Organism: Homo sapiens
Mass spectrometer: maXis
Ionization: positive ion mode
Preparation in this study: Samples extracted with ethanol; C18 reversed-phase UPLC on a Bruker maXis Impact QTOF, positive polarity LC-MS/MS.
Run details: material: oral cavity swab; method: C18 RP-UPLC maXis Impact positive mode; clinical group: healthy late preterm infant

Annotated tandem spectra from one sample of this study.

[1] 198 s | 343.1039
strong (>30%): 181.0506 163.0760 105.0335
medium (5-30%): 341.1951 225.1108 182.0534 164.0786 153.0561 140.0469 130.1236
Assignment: Ion formula C15H19O9+; adduct and structure open.
Fragment ions: 105.0335 C7H5O+; 140.0469 C7H8O3+•; 163.0760 C10H11O2+ (loss of C5H8O7); 181.0506 C9H9O4+ (loss of C6H10O5)

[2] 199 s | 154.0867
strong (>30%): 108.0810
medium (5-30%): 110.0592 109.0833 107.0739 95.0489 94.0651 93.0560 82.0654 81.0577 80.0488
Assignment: Ion formula C8H12NO2+; adduct and structure open.
Fragment ions: 80.0488 C5H6N+ (loss of C3H6O2); 82.0654 C5H8N+ (loss of C3H4O2); 94.0651 C6H8N+ (loss of C2H4O2); 95.0489 C6H7O+ (loss of C2H5NO); 108.0810 C7H10N+ (loss of CH2O2); 110.0592 C6H8NO+ (loss of C2H4O)

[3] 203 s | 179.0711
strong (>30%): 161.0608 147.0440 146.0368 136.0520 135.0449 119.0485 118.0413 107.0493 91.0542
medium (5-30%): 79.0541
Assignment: C10H11O3+; most likely C10H10O3 as [M+H]+. No structure assigned.
Candidates for C10H10O3 [M+H]+, with the chance of each: Coniferyl aldehyde, COc1cc(C=CC=O)ccc1O (0.15); 3-(3-hydroxy-4-methoxyphenyl)prop-2-enal, COc1ccc(C=CC=O)cc1O (0.14); 3-(2-hydroxy-3-methoxyphenyl)prop-2-enal, COc1cccc(C=CC=O)c1O (0.05); 3-(3-hydroxy-2-methoxyphenyl)prop-2-enal, COc1c(O)cccc1C=CC=O (0.04); none of these (0.62)
Fragment ions: 79.0541 C6H7+ (loss of C4H4O3); 91.0542 C7H7+ (loss of C3H4O3); 107.0493 C7H7O+ (loss of C3H4O2); 118.0413 C8H6O+•; 119.0485 C8H7O+ (loss of C2H4O2); 135.0449 C8H7O2+ (loss of C2H4O); 136.0520 C8H8O2+•; 146.0368 C9H6O2+•; 147.0440 C9H7O2+ (loss of CH4O); 161.0608 C10H9O2+ (loss of H2O)

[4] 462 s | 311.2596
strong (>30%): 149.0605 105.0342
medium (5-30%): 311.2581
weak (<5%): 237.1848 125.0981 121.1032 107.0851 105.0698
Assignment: The ion is best explained as C19H35O3+.
Fragment ions: 105.0342 C7H5O+; 311.2581 C19H35O3+ precursor
